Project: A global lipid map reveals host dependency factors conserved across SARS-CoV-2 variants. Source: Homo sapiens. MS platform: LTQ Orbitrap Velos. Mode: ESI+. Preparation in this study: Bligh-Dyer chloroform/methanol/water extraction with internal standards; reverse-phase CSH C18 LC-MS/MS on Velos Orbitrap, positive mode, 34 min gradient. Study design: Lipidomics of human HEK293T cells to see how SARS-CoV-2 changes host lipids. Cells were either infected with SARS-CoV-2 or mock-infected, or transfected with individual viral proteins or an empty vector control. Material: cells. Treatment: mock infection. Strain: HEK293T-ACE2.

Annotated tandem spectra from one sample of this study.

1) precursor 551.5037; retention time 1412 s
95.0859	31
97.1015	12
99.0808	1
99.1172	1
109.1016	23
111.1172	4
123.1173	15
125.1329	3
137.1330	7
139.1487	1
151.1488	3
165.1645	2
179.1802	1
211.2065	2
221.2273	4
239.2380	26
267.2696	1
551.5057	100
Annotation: Ion formula C35H67O4+; adduct and structure open. Confidence 1.00.
Peak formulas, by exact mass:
551.5057 = C35H67O4+ precursor
239.2380 = C16H31O+
221.2273 = C16H29+
211.2065 = C14H27O+
165.1645 = C12H21+
151.1488 = C11H19+
137.1330 = C10H17+
125.1329 = C9H17+
123.1173 = C9H15+
111.1172 = C8H15+
109.1016 = C8H13+
97.1015 = C7H13+
95.0859 = C7H11+

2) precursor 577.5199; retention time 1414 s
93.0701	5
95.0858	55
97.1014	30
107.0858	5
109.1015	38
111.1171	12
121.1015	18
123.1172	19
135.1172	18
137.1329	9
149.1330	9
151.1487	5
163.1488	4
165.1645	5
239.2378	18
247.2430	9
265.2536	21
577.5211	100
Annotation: Ion formula C37H69O4+; adduct and structure open. Confidence 1.00.
Peak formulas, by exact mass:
577.5211 = C37H69O4+ precursor
265.2536 = C18H33O+
247.2430 = C18H31+
239.2378 = C16H31O+
165.1645 = C12H21+
163.1488 = C12H19+
151.1487 = C11H19+
149.1330 = C11H17+
137.1329 = C10H17+
135.1172 = C10H15+
123.1172 = C9H15+
121.1015 = C9H13+
111.1171 = C8H15+
109.1015 = C8H13+
107.0858 = C8H11+
97.1014 = C7H13+
95.0858 = C7H11+
93.0701 = C7H9+

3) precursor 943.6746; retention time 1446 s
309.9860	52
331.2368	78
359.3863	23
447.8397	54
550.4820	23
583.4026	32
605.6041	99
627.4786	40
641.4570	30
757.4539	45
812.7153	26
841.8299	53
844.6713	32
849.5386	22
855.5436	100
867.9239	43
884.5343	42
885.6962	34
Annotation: Unknown.
